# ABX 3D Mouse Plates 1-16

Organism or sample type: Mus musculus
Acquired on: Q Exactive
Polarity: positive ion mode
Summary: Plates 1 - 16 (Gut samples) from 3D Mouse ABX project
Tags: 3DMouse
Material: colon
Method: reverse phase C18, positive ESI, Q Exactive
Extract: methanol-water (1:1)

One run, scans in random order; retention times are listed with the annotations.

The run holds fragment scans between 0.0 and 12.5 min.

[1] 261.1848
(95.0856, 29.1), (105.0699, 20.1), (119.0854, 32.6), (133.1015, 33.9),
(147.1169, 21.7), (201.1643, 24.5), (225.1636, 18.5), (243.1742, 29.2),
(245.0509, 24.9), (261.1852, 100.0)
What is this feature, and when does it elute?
The ion is C17H25O2+. Retention time: 5.7 min.
Peaks:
95.0856: C7H11+
105.0699: C8H9+
119.0854: C9H11+
133.1015: C10H13+
147.1169: C11H15+
201.1643: C15H21+ (C2H4O2 lost)
225.1636: C17H21+ (2 H2O lost)
243.1742: C17H23O+ (H2O lost)
261.1852: C17H25O2+ (precursor)

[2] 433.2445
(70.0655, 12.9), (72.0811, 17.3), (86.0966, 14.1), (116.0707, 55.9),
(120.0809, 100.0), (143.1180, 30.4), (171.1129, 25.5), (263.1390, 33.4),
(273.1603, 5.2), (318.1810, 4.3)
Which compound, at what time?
C22H33N4O5+; most likely C22H32N4O5 as [M+H]+. No structure assigned. Retention time: 2.8 min.
Possible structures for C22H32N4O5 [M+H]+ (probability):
CC(N)C(=O)NC(C(=O)NC(Cc1ccccc1)C(=O)N1CCCC1C(=O)O)C(C)C (in silico) 0.14
not listed 0.86
Peaks:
70.0655: C4H8N+
72.0811: C4H10N+
86.0966: C5H12N+
116.0707: C5H10NO2+
120.0809: C8H10N+
143.1180: C7H15N2O+
171.1129: C8H15N2O2+
263.1390: C14H19N2O3+
273.1603: C16H21N2O2+
318.1810: C17H24N3O3+

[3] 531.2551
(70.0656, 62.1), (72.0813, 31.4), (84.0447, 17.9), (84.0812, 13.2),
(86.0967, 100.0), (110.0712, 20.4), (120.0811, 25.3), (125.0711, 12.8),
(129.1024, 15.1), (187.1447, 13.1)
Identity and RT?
The ion is C25H35N6O7+. Retention time: 3.5 min.
Peaks:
70.0656: C4H8N+
72.0813: C4H10N+
84.0447: C4H6NO+
84.0812: C5H10N+
86.0967: C5H12N+
110.0712: C5H8N3+
120.0811: C8H10N+
125.0711: C6H9N2O+
129.1024: C6H13N2O+
187.1447: C9H19N2O2+

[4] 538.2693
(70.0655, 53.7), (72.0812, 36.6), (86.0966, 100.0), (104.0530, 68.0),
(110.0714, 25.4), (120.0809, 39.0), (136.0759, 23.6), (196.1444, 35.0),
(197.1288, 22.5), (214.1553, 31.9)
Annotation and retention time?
C25H40N5O6S+; most likely C25H39N5O6S as [M+H]+. No structure assigned. Class: Polypeptides. Retention time: 3.2 min.
Possible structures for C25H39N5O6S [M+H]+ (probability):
CCC(C)C(NC(=O)C(N)CCC(N)=O)C(=O)NC(CCSC)C(=O)NC(Cc1ccccc1)C(=O)O (in silico) 0.11
not listed 0.89
Peaks:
70.0655: C4H8N+
72.0812: C4H10N+
86.0966: C5H12N+
104.0530: C4H10NS+
110.0714: C5H8N3+
120.0809: C8H10N+
136.0759: C8H10NO+
196.1444: C10H18N3O+
197.1288: C10H17N2O2+
214.1553: C10H20N3O2+

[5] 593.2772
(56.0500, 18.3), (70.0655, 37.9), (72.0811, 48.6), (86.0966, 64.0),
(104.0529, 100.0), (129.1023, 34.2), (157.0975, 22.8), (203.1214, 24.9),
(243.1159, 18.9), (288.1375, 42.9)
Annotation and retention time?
C24H45N6O7S2+; most likely C24H44N6O7S2 as [M+H]+. No structure assigned. Retention time: 2.9 min.
Peaks:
56.0500: C3H6N+
70.0655: C4H8N+
72.0811: C4H10N+
86.0966: C5H12N+
104.0529: C4H10NS+
129.1023: C6H13N2O+
157.0975: C7H13N2O2+
203.1214: C9H19N2OS+
243.1159: C11H19N2O2S+

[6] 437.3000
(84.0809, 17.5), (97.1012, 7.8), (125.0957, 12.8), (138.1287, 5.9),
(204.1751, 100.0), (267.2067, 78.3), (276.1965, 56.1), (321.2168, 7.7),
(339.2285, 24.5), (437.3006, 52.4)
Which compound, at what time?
The ion is C24H41N2O5+. Retention time: 4.9 min.
Peaks:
84.0809: C5H10N+
97.1012: C7H13+
125.0957: C8H13O+
138.1287: C9H16N+
204.1751: C14H22N+
267.2067: C15H27N2O2+
276.1965: C17H26NO2+
321.2168: C18H29N2O3+
339.2285: C18H31N2O4+ (C6H10O lost)
437.3006: C24H41N2O5+ (precursor)

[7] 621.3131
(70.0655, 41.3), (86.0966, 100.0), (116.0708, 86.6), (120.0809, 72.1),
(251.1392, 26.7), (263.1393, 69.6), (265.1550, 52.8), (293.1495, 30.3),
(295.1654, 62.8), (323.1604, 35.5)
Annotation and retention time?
The ion is C30H45N4O10+. Retention time: 3.0 min.
Peaks:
70.0655: C4H8N+
86.0966: C5H12N+
116.0708: C5H10NO2+
120.0809: C8H10N+
251.1392: C13H19N2O3+
263.1393: C14H19N2O3+
265.1550: C14H21N2O3+
293.1495: C15H21N2O4+
295.1654: C15H23N2O4+
323.1604: C16H23N2O5+

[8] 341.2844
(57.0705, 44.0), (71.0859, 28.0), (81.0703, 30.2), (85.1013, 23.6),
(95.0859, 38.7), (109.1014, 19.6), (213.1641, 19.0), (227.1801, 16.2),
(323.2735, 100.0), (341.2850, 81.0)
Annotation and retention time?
The ion is C24H37O+. Retention time: 6.6 min.
Peaks:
57.0705: C4H9+
71.0859: C5H11+
81.0703: C6H9+
85.1013: C6H13+
95.0859: C7H11+
109.1014: C8H13+
213.1641: C16H21+
227.1801: C17H23+
323.2735: C24H35+ (H2O lost)
341.2850: C24H37O+ (precursor)

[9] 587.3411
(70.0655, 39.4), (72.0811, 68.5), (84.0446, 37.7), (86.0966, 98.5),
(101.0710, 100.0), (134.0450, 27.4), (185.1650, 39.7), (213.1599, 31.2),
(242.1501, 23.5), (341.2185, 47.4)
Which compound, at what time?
C26H47N6O9+; most likely C26H46N6O9 as [M+H]+. No structure assigned. Retention time: 2.7 min.
Peaks:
70.0655: C4H8N+
72.0811: C4H10N+
84.0446: C4H6NO+
86.0966: C5H12N+
101.0710: C4H9N2O+
134.0450: C4H8NO4+
185.1650: C10H21N2O+
213.1599: C11H21N2O2+
242.1501: C11H20N3O3+

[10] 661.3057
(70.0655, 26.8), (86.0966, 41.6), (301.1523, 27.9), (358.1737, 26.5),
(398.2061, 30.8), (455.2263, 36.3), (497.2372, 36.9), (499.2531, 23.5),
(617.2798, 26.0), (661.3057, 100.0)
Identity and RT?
C30H46N4NaO11+; most likely C30H46N4O11 as [M+Na]+. No structure assigned. Retention time: 3.0 min.
Possible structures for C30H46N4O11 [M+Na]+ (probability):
CC(C)CC(NC(=O)C(NCC(=O)C(O)C(O)C(O)CO)C(C)O)C(=O)NC(Cc1ccccc1)C(=O)N1CCCC1C(=O)O (in silico) 0.09
CC(C)CC(NC(=O)C1CCCN1C(=O)C(NCC(=O)C(O)C(O)C(O)CO)C(C)O)C(=O)NC(Cc1ccccc1)C(=O)O (in silico) 0.07
not listed 0.84
Peaks:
70.0655: C4H8N+
86.0966: C5H12N+
358.1737: C17H25N3NaO4+
499.2531: C24H36N4NaO6+
661.3057: C30H46N4NaO11+ (precursor)

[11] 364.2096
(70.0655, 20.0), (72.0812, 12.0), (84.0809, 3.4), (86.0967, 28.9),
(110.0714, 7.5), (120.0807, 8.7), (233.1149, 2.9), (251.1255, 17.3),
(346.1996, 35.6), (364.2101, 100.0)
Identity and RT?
C18H31NNaO5+; most likely C18H31NO5 as [M+Na]+. No structure assigned. Class: Carboxylic acids and derivatives. Retention time: 3.3 min.
Peaks:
70.0655: C4H8N+
72.0812: C4H10N+
84.0809: C5H10N+
86.0967: C5H12N+
120.0807: C8H10N+
233.1149: C12H18NaO3+
251.1255: C12H20NaO4+
346.1996: C18H29NNaO4+ (H2O lost)
364.2101: C18H31NNaO5+ (precursor)

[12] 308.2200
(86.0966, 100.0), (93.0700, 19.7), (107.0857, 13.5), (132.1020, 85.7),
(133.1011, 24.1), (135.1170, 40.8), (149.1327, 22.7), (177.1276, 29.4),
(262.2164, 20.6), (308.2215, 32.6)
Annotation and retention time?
The ion is C18H30NO3+. Retention time: 4.5 min.
Possible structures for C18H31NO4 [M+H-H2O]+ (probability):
N-[[3-Hydroxy-2-(2-pentenyl)cyclopentyl]acetyl]isoleucine, CCC=CCC1C(O)CCC1CC(=O)NC(C(=O)O)C(C)CC 0.20
not listed 0.80
Peaks:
86.0966: C5H12N+
93.0700: C7H9+
107.0857: C8H11+
132.1020: C6H14NO2+
133.1011: C10H13+
135.1170: C10H15+
149.1327: C11H17+
177.1276: C12H17O+
262.2164: C17H28NO+ (CH2O2 lost)
308.2215: C18H30NO3+ (precursor)

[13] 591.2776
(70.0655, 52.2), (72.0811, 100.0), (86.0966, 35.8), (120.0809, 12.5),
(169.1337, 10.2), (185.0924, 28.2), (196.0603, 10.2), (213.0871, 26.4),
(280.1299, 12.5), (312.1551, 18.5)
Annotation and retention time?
C27H39N6O9+; most likely C27H38N6O9 as [M+H]+. No structure assigned. Retention time: 2.8 min.
Possible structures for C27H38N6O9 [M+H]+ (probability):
CC(C)C(NC(=O)C1CCCN1C(=O)C(N)CC(=O)O)C(=O)NC(CC(N)=O)C(=O)NC(Cc1ccccc1)C(=O)O (in silico) 0.21
not listed 0.79
Peaks:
70.0655: C4H8N+
72.0811: C4H10N+
86.0966: C5H12N+
120.0809: C8H10N+
169.1337: C9H17N2O+
185.0924: C8H13N2O3+
196.0603: C9H10NO4+
213.0871: C9H13N2O4+
280.1299: C13H18N3O4+
312.1551: C14H22N3O5+

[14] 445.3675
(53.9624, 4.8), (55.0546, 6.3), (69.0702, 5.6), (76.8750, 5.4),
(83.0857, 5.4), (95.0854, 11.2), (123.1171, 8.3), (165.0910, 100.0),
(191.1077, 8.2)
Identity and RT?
The ion is C29H49O3+. Retention time: 8.1 min.
Peaks:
55.0546: C4H7+
69.0702: C5H9+
83.0857: C6H11+
95.0854: C7H11+
123.1171: C9H15+
165.0910: C10H13O2+
191.1077: C12H15O2+

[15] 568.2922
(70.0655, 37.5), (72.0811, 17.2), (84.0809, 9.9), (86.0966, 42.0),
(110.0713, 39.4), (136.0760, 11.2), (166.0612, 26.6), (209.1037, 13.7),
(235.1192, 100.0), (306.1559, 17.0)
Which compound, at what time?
C25H42N7O6S+; most likely C25H41N7O6S as [M+H]+. No structure assigned. Class: Polypeptides. Retention time: 2.9 min.
Possible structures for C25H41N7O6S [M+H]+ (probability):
CCC(C)C(NC(=O)C(C)NC(=O)C(Cc1cnc[nH]1)NC(=O)C1CCCN1)C(=O)NC(CCSC)C(=O)O (in silico) 0.19
not listed 0.81
Peaks:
70.0655: C4H8N+
72.0811: C4H10N+
84.0809: C5H10N+
86.0966: C5H12N+
110.0713: C5H8N3+
136.0760: C8H10NO+
166.0612: C7H8N3O2+
209.1037: C9H13N4O2+
235.1192: C11H15N4O2+
306.1559: C14H20N5O3+

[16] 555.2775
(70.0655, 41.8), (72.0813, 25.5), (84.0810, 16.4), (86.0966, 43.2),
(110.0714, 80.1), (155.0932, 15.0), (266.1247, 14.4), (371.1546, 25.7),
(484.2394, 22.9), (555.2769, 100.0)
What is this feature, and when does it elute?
The ion is C24H39N6O9+. Another ion of the same compound would help confirm this. Retention time: 2.3 min.
Peaks:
70.0655: C4H8N+
72.0813: C4H10N+
84.0810: C5H10N+
86.0966: C5H12N+
110.0714: C5H8N3+
155.0932: C6H11N4O+
484.2394: C21H34N5O8+ (C3H5NO lost)
555.2769: C24H39N6O9+ (precursor)

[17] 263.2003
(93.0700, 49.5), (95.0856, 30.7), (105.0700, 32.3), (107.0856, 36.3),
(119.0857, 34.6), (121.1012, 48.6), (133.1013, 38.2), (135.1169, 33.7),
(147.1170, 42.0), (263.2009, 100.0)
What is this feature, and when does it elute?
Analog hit: FA 20:4 | [M+H]+ | delta -42.0470 | -C3H6. 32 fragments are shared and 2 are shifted. Formula C17H26O2, [M+H]+. Likely change: C3H6 fewer (shorter chain). The link is tentative. Retention time: 5.7 min.
Peaks:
93.0700: C7H9+
95.0856: C7H11+
105.0700: C8H9+
107.0856: C8H11+
119.0857: C9H11+
121.1012: C9H13+
133.1013: C10H13+
135.1169: C10H15+
147.1170: C11H15+
263.2009: C17H27O2+ (precursor)

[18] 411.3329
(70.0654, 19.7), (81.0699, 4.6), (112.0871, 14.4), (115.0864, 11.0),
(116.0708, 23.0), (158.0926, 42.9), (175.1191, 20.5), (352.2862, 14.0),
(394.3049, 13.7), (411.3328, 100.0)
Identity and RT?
[M+H]+ of C22H42N4O3. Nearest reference: FA 16:1 amide of arginine; the fit is partial. Retention time: 5.6 min.
Peaks:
70.0654: C4H8N+
81.0699: C6H9+
112.0871: C5H10N3+
115.0864: C5H11N2O+
116.0708: C5H10NO2+
158.0926: C6H12N3O2+
175.1191: C6H15N4O2+
352.2862: C21H38NO3+ (CH5N3 lost)
411.3328: C22H43N4O3+ (precursor)

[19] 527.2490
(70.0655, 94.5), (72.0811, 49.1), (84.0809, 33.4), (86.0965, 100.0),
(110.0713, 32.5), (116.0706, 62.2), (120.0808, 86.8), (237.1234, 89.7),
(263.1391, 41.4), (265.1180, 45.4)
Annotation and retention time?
C27H35N4O7+; most likely C27H34N4O7 as [M+H]+. No structure assigned. Retention time: 2.9 min.
Possible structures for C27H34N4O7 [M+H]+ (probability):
CC(O)C(N)C(=O)NC(Cc1ccc(O)cc1)C(=O)NC(Cc1ccccc1)C(=O)N1CCCC1C(=O)O (in silico) 0.22
not listed 0.78
Peaks:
70.0655: C4H8N+
72.0811: C4H10N+
84.0809: C5H10N+
86.0965: C5H12N+
110.0713: C5H8N3+
116.0706: C5H10NO2+
120.0808: C8H10N+
237.1234: C12H17N2O3+
263.1391: C14H19N2O3+
265.1180: C13H17N2O4+

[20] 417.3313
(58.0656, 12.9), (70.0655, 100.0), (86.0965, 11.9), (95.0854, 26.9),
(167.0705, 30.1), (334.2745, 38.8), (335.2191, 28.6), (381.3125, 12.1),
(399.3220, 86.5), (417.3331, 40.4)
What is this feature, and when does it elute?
Best formula C22H44N2O5 as [M+H]+; not identified further. Retention time: 4.2 min.
Peaks:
58.0656: C3H8N+
70.0655: C4H8N+
86.0965: C5H12N+
95.0854: C7H11+
167.0705: C9H11O3+
334.2745: C21H36NO2+ (CH9NO3 lost)
381.3125: C22H41N2O3+ (2 H2O lost)
399.3220: C22H43N2O4+ (H2O lost)
417.3331: C22H45N2O5+ (precursor)

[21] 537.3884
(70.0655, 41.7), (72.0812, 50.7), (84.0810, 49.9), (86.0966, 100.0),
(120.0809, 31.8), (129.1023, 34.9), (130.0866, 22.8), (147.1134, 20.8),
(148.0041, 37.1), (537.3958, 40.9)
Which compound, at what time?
C30H53N2O6+; most likely C30H52N2O6 as [M+H]+. No structure assigned. Retention time: 4.0 min.
Peaks:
70.0655: C4H8N+
72.0812: C4H10N+
84.0810: C5H10N+
86.0966: C5H12N+
120.0809: C8H10N+
129.1023: C6H13N2O+
130.0866: C6H12NO2+
147.1134: C6H15N2O2+
537.3958: C30H53N2O6+ (precursor)

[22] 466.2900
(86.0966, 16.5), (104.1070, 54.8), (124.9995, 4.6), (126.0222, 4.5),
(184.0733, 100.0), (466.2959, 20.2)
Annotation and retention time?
LPC 14:1, C22H44NO7P, [M+H]+; lysophosphatidylcholine by its class-specific fragments. Retention time: 5.2 min.
Peaks:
86.0966: C5H12N+
104.1070: C5H14NO+
124.9995: C2H6O4P+
184.0733: C5H15NO4P+
466.2959: C22H45NO7P+ (precursor)
